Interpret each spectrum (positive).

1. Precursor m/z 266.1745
	59.896 5%
	71.933 5%
	72.081 7% = C4H10N+
	85.871 6%
	109.064 12% = C7H9O+
	120.873 5%
	121.909 6%
	152.070 30% = C8H10NO2+
	168.101 14% = C9H14NO2+ (C6H10O lost)
	191.994 6%
	223.169 6% = C14H23O2+ (HNCO lost)
	224.005 6%
	225.941 13%
	248.164 45% = C15H22NO2+ (H2O lost)
	266.175 100% = precursor
Assignment: Ion formula C15H24NO3+; adduct and structure open. Confidence 0.99. It comes off at 9.3 min.
Ranked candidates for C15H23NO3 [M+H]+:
  CC1CCCCC1NC(=O)C1CC=CCC1C(=O)O (0.24)
  not listed (0.76)

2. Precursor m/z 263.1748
	57.017 1%
	61.011 2%
	65.949 1%
	70.890 1%
	85.871 2%
	120.085 1%
	179.097 2%
	217.169 3%
	231.094 2%
	245.164 100% = C15H21N2O+ (H2O lost)
	263.174 41% = precursor
Assignment: Ion formula C15H23N2O2+; adduct and structure open. Confidence 0.99. It comes off at 8.5 min.
Ranked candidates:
  Oxysophocarpine, O=C1C=CCC2C3CCC[N+]4([O-])CCCC(CN12)C34 as [M+H]+ (0.12)
  Tasimelteon, CCC(=O)NCC1CC1c1cccc2c1CCO2 as [M+NH4]+ (0.03)
  not listed (0.85)

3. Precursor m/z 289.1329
	75.993 1%
	75.996 1%
	85.880 1%
	101.970 1%
	130.065 11% = C9H8N+
	132.044 1% = C8H6NO+
	135.100 1%
	144.081 16% = C10H10N+
	146.060 11% = C9H8NO+
	156.081 5% = C11H10N+
	157.088 3% = C11H11N+•
	172.075 7% = C11H10NO+
	233.106 1% = C16H13N2+ (C3H4O lost)
	245.107 3% = C17H13N2+ (C2H4O lost)
	247.086 20% = C16H11N2O+ (C3H6 lost)
	261.102 3% = C17H13N2O+ (C2H4 lost)
	261.138 5% = C18H17N2+ (CO lost)
	289.133 100% = precursor
Assignment: Ion C19H17N2O+, likely [M+H]+ of C19H16N2O; structure open. Confidence 0.75. It comes off at 10.1 min.
Ranked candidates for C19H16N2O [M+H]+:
  O=C1Nc2ccccc2C12CCCc1c2[nH]c2ccccc12 (in silico) (0.09)
  3-(1H-indol-3-yl)-3-prop-2-enyl-1H-indol-2-one, C=CCC1(c2c[nH]c3ccccc23)C(=O)Nc2ccccc21 (0.08)
  not listed (0.83)

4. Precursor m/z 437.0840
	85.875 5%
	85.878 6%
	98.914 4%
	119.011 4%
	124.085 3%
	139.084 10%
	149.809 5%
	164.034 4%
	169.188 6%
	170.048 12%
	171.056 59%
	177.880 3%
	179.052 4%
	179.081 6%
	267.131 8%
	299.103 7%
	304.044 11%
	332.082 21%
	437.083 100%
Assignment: No confident match or formula. It comes off at 8.5 min.

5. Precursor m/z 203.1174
	50.076 1%
	73.883 1%
	75.989 1%
	79.054 2%
	84.081 35% = C5H10N+
	92.050 2%
	120.044 83% = C7H6NO+ (C5H9N lost)
	124.051 1%
	135.093 1%
	155.081 1%
	186.091 2%
	203.117 100% = precursor
Assignment: Ion formula C12H15N2O+; adduct and structure open. Confidence 0.99. It comes off at 9.3 min.

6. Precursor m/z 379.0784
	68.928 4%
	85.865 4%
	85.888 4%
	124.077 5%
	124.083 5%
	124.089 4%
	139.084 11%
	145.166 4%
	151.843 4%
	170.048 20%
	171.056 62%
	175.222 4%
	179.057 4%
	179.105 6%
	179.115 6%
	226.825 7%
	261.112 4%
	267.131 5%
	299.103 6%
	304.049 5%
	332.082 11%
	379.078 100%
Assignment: Unassigned. It comes off at 9.3 min.

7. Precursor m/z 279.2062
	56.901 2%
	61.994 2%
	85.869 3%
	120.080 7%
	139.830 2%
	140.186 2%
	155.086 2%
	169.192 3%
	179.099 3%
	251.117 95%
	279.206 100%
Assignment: Unassigned. It comes off at 8.9 min.

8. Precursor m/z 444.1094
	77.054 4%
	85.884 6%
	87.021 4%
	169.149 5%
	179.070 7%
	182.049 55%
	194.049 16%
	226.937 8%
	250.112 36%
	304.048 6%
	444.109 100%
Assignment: Not annotated. It comes off at 10.1 min.

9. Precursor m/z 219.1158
	63.096 3%
	71.050 9% = C4H7O+
	72.045 6% = C3H6NO+
	72.081 15% = C4H10N+
	73.978 3%
	78.037 5% = C2H8NS+
	85.872 3%
	88.076 3%
	100.075 6% = C5H10NO+
	102.037 4%
	114.037 6% = C5H8NS+
	124.071 3%
	125.995 3%
	131.063 5% = C5H11N2S+ (C4H8O2 lost)
	132.047 12% = C5H10NOS+ (C4H9NO lost)
	142.086 100% = C7H12NO2+ (C2H7NS lost)
	149.074 25% = C5H13N2OS+ (C4H6O lost)
	164.195 3%
	179.092 4%
	179.101 3%
	219.116 9% = precursor
Assignment: Ion C9H19N2O2S+, likely [M+H]+ of C9H18N2O2S; structure open. Confidence 0.97. It comes off at 8.9 min.
Ranked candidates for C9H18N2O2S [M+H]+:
  CC(C)C(=O)NCCC(=O)NCCS (in silico) (0.16)
  N-[3-oxo-3-(2-sulfanylethylamino)propyl]butanamide, CCCC(=O)NCCC(=O)NCCS (0.08)
  not listed (0.76)

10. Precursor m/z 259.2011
	57.070 15% = C4H9+
	69.962 12%
	75.992 17%
	83.049 10% = C5H7O+
	83.056 10%
	85.871 10%
	86.097 100% = C5H12N+
	135.097 13%
	145.076 37%
	146.117 88% = C7H16NO2+
	176.147 13%
	179.074 16%
	203.975 12%
	226.136 11%
Assignment: Ion C13H27N2O3+, likely [M+H]+ of C13H26N2O3; structure open. Confidence 0.98. It comes off at 8.7 min.
Ranked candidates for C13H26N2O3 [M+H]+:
  Leu-leu-ome, COC(=O)C(CC(C)C)NC(=O)C(N)CC(C)C (0.20)
  CCC(C)C(NC(=O)C(N)CC(C)C)C(=O)OC (in silico) (0.09)
  methyl 2-(3-isopentylureido)-3-methylpentanoate, CCC(C)C(NC(=O)NCCC(C)C)C(=O)OC (0.05)
  not listed (0.66)

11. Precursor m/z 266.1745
	81.070 3% = C6H9+
	84.081 6% = C5H10N+
	85.871 3%
	85.874 3%
	96.081 3% = C6H10N+
	109.064 11% = C7H9O+
	124.128 3%
	126.091 9% = C7H12NO+
	141.091 3% = C8H13O2+
	152.070 29% = C8H10NO2+
	167.024 3%
	168.101 18% = C9H14NO2+ (C6H10O lost)
	179.094 5%
	179.103 3%
	179.851 3%
	195.101 3% = C11H15O3+ (C4H9N lost)
	219.138 8% = C14H19O2+ (CH5NO lost)
	221.153 3% = C14H21O2+ (CH3NO lost)
	223.169 6% = C14H23O2+ (HNCO lost)
	248.164 50% = C15H22NO2+ (H2O lost)
	249.148 4% = C15H21O3+ (NH3 lost)
	266.174 100% = precursor
Assignment: Ion formula C15H24NO3+; adduct and structure open. Confidence 1.00. It comes off at 9.4 min.

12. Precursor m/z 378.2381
	69.070 3%
	72.081 42% = C4H10N+
	73.104 1%
	76.073 2%
	83.939 2%
	85.867 1%
	86.097 100% = C5H12N+
	120.080 8% = C8H10N+
	124.094 2%
	135.092 2%
	166.086 10% = C9H12NO2+
	179.105 2%
	179.802 2%
	185.164 67% = C10H21N2O+
	213.159 66% = C11H21N2O2+
	251.215 2%
	265.153 7% = C14H21N2O3+
	304.051 2%
	306.349 1%
	378.236 6% = precursor
Assignment: Ion C20H32N3O4+, likely [M+H]+ of C20H31N3O4; structure open. Confidence 1.00. It comes off at 8.4 min.
Ranked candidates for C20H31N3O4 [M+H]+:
  Ile-Val-Phe, CCC(C)C(N)C(=O)NC(C(=O)NC(Cc1ccccc1)C(=O)O)C(C)C (0.44)
  Leu-Val-Phe, CC(C)CC(N)C(=O)NC(C(=O)NC(Cc1ccccc1)C(=O)O)C(C)C (0.04)
  Val-Ile-Phe, CCC(C)C(NC(=O)C(N)C(C)C)C(=O)NC(Cc1ccccc1)C(=O)O (0.03)
  not listed (0.49)

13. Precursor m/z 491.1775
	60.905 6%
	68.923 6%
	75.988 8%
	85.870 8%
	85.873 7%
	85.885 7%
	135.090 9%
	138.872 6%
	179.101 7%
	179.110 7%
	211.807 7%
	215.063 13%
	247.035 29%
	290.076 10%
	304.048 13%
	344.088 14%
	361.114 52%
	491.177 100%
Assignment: Not annotated. It comes off at 9.0 min.

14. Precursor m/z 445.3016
	56.050 3%
	58.066 2%
	72.081 39% = C4H10N+
	74.060 42% = C3H8NO+
	85.868 2%
	86.096 74% = C5H12N+
	132.102 12% = C6H14NO2+
	179.044 2%
	185.164 57% = C10H21N2O+
	187.144 11% = C9H19N2O2+
	197.128 2%
	213.159 36% = C11H21N2O2+
	215.138 11% = C10H19N2O3+
	225.249 4%
	233.149 100% = C10H21N2O4+
	304.043 2%
	314.207 20% = C15H28N3O4+
	328.222 4% = C16H30N3O4+
	409.282 2%
	427.290 17% = C21H39N4O5+ (H2O lost)
	429.189 2%
	445.300 20% = precursor
Assignment: Ion C21H41N4O6+, likely [M+H]+ of C21H40N4O6; structure open. Confidence 0.99. It comes off at 8.3 min.

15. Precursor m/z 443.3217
	55.055 6% = C4H7+
	72.081 100% = C4H10N+
	75.998 1%
	83.939 1%
	85.866 1%
	86.097 39% = C5H12N+
	132.102 4%
	171.149 2%
	179.874 1%
	185.164 49% = C10H21N2O+
	199.143 2%
	213.159 49% = C11H21N2O2+
	231.170 68% = C11H23N2O3+
	237.763 1%
	237.774 1%
	267.206 3%
	312.227 26% = C16H30N3O3+
	319.338 1%
	426.138 1%
	443.322 26% = precursor
Assignment: Ion C22H43N4O5+, likely [M+H]+ of C22H42N4O5; structure open. Class: Polypeptides. Confidence 0.99. It comes off at 8.8 min.
Ranked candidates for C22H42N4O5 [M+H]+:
  CC(C)CC(NC(=O)C(NC(=O)C(CC(C)C)NC(=O)C(N)C(C)C)C(C)C)C(=O)O (0.11)
  not listed (0.89)

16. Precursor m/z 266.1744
	71.086 2% = C5H11+
	81.070 1%
	84.081 6% = C5H10N+
	96.081 4% = C6H10N+
	99.080 1%
	109.065 8% = C7H9O+
	125.096 1%
	126.091 7% = C7H12NO+
	135.096 1%
	141.091 3% = C8H13O2+
	152.070 28% = C8H10NO2+
	155.088 1%
	168.102 17% = C9H14NO2+ (C6H10O lost)
	195.101 3% = C11H15O3+ (C4H9N lost)
	219.138 7% = C14H19O2+ (CH5NO lost)
	221.153 3% = C14H21O2+ (CH3NO lost)
	223.133 1%
	223.169 6% = C14H23O2+ (HNCO lost)
	231.935 1%
	248.164 49% = C15H22NO2+ (H2O lost)
	249.148 2% = C15H21O3+ (NH3 lost)
	266.175 100% = precursor
Assignment: Ion formula C15H24NO3+; adduct and structure open. Confidence 1.00. It comes off at 9.4 min.

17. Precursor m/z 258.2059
	62.060 100% = C2H8NO+
	69.070 5% = C5H9+
	70.942 4%
	74.086 4%
	95.086 15% = C7H11+
	116.122 4%
	121.101 5% = C9H13+
	124.016 5%
	134.167 5%
	155.090 5%
	170.967 4%
	240.196 32% = C14H26NO2+ (H2O lost)
	241.179 12% = C14H25O3+ (NH3 lost)
	248.006 5%
	258.205 11% = precursor
Assignment: Ion C14H28NO3+, likely [M+H]+ of C14H27NO3; structure open. Confidence 0.96. It comes off at 10.0 min.
Ranked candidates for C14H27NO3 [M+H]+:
  CCC(=O)CCCCCCCCC(=O)NCCO (in silico) (0.15)
  CC(=O)CCCCCCCCCC(=O)NCCO (in silico) (0.04)
  not listed (0.81)

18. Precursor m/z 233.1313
	57.070 68% = C4H9+
	62.061 4%
	72.045 4% = C3H6NO+
	78.037 4%
	85.065 10% = C5H9O+
	85.878 2%
	85.881 2%
	86.097 16% = C5H12N+
	102.037 6% = C4H8NS+
	102.091 2%
	114.037 5% = C5H8NS+
	114.091 4% = C6H12NO+
	120.048 2%
	131.063 3%
	132.047 16% = C5H10NOS+
	149.074 32% = C5H13N2OS+ (C5H8O lost)
	155.092 2%
	156.102 100% = C8H14NO2+ (C2H7NS lost)
	179.078 2%
	179.087 2%
	224.929 4%
	233.131 9% = precursor
Assignment: Ion C10H21N2O2S+, likely [M+H]+ of C10H20N2O2S; structure open. Confidence 0.99. It comes off at 9.8 min.
Ranked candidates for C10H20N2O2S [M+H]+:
  CCC(C)C(=O)NCCC(=O)NCCS (in silico) (0.15)
  not listed (0.85)

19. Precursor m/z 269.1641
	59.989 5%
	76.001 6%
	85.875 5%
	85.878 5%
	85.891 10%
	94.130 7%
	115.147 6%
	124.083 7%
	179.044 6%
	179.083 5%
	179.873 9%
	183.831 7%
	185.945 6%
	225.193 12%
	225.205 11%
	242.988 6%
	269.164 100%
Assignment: Not annotated. It comes off at 9.5 min.

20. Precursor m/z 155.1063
	55.055 1%
	67.055 49% = C5H7+ (C4H8O2 lost)
	69.070 1%
	71.049 2%
	73.029 1%
	79.054 1%
	81.070 4% = C6H9+ (C3H6O2 lost)
	93.070 3%
	95.049 1%
	95.085 21% = C7H11+ (C2H4O2 lost)
	97.065 1%
	98.984 13%
	99.044 1%
	109.101 100% = C8H13+ (CH2O2 lost)
	113.963 1%
	119.085 2%
	127.086 1%
	137.096 7% = C9H13O+ (H2O lost)
	155.106 10% = precursor
Assignment: Ion C9H15O2+, likely [M+H]+ of C9H14O2; structure open. Confidence 0.82. It comes off at 8.9 min.

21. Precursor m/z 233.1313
	53.973 2%
	57.070 32% = C4H9+
	72.045 10% = C3H6NO+
	78.037 9% = C2H8NS+
	85.065 33% = C5H9O+
	102.037 12% = C4H8NS+
	114.037 7% = C5H8NS+
	114.091 10% = C6H12NO+
	120.048 3%
	131.064 10% = C5H11N2S+
	132.048 20% = C5H10NOS+
	147.096 2%
	149.074 83% = C5H13N2OS+ (C5H8O lost)
	156.102 100% = C8H14NO2+ (C2H7NS lost)
	162.094 3%
	179.078 2%
	179.088 3%
	186.046 2%
	200.990 2%
	224.923 5%
	233.131 11% = precursor
Assignment: Ion C10H21N2O2S+, likely [M+H]+ of C10H20N2O2S; structure open. Class: Carboxylic acids and derivatives. Confidence 0.98. It comes off at 9.9 min.
Ranked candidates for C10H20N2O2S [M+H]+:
  CCC(C)C(=O)NCCC(=O)NCCS (in silico) (0.15)
  not listed (0.85)

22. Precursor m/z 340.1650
	80.907 4%
	85.868 5%
	85.886 5%
	116.070 5% = C5H10NO2+
	135.100 5%
	137.820 5%
	149.107 6% = C9H13N2+
	177.102 29% = C10H13N2O+
	179.096 6%
	179.104 8%
	182.908 5%
	195.112 19% = C10H15N2O2+
	205.096 23% = C11H13N2O2+
	212.062 6%
	223.107 55% = C11H15N2O3+
	292.143 6% = C18H18N3O+ (CH4O2 lost)
	322.154 8% = C19H20N3O2+ (H2O lost)
	340.164 100% = precursor
Assignment: Ion C19H22N3O3+, likely [M+H]+ of C19H21N3O3; structure open. Confidence 0.93. It comes off at 8.3 min.

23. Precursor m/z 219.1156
	71.049 24% = C4H7O+
	72.045 9% = C3H6NO+
	78.037 15% = C2H8NS+
	85.874 5%
	100.075 14% = C5H10NO+
	102.037 10% = C4H8NS+
	102.896 3%
	103.079 3%
	120.048 6% = C4H10NOS+ (C5H9NO lost)
	131.063 6% = C5H11N2S+ (C4H8O2 lost)
	132.047 15% = C5H10NOS+ (C4H9NO lost)
	142.086 100% = C7H12NO2+ (C2H7NS lost)
	148.079 4% = C6H14NOS+ (C3H5NO lost)
	149.074 53% = C5H13N2OS+ (C4H6O lost)
	151.919 4%
	179.093 8%
	179.865 5%
	219.115 14% = precursor
Assignment: Ion C9H19N2O2S+, likely [M+H]+ of C9H18N2O2S; structure open. Class: Carboxylic acids and derivatives. Confidence 0.96. It comes off at 9.1 min.
Ranked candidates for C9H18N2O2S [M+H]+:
  CC(C)C(=O)NCCC(=O)NCCS (in silico) (0.16)
  N-[3-oxo-3-(2-sulfanylethylamino)propyl]butanamide, CCCC(=O)NCCC(=O)NCCS (0.08)
  not listed (0.76)

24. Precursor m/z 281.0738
	85.883 6%
	85.891 5%
	94.092 4%
	118.027 4%
	124.048 5%
	132.044 13% = C8H6NO+
	141.001 4%
	148.021 9% = C8H6NS+
	149.029 5%
	155.085 5% = C12H11+
	164.016 68% = C8H6NOS+
	179.048 5% = C13H7O+
	179.073 6%
	211.087 4%
	224.077 14%
	233.107 21% = C16H13N2+ (OS lost)
	239.941 4%
	264.071 95% = C16H12N2S+•
	277.865 4%
	281.074 100% = precursor
Assignment: Ion C16H13N2OS+, likely [M+H]+ of C16H12N2OS; structure open. Confidence 0.95. It comes off at 10.0 min.
Ranked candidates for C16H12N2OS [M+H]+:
  3-(1H-indol-3-ylsulfinyl)-1H-indole, O=S(c1c[nH]c2ccccc12)c1c[nH]c2ccccc12 (0.34)
  2-(1H-indol-2-ylsulfinyl)-1H-indole, O=S(c1cc2ccccc2[nH]1)c1cc2ccccc2[nH]1 (0.10)
  not listed (0.56)

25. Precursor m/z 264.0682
	74.914 2%
	124.038 2%
	124.051 2%
	125.961 2%
	140.899 2%
	160.039 77% = C9H6NO2+
	174.055 3%
	179.082 2%
	179.091 2%
	204.011 100% = C10H6NO2S+ (C3H8O lost)
	205.019 5%
	208.022 3%
	218.027 18% = C11H8NO2S+ (C2H6O lost)
	226.253 3%
	229.031 6% = C13H9O2S+ (H2O + NH3 lost)
	231.144 2%
	246.058 84% = C13H12NO2S+ (H2O lost)
	247.041 2%
	264.068 71% = precursor
Assignment: Ion C13H14NO3S+, likely [M+H]+ of C13H13NO3S; structure open. Confidence 0.99. It comes off at 9.2 min.
Ranked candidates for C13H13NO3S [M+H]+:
  NC1=C(SCCCO)C(=O)c2ccccc2C1=O (in silico) (0.17)
  not listed (0.83)

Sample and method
Run details: method: positive ionization, MS/MS, C18 HPLC-HRMS; run type: pooled QC
Project: Comparative metabolomics with Metaboseek reveals functions of peroxisomal alpha-oxidation in C. elegans
Repository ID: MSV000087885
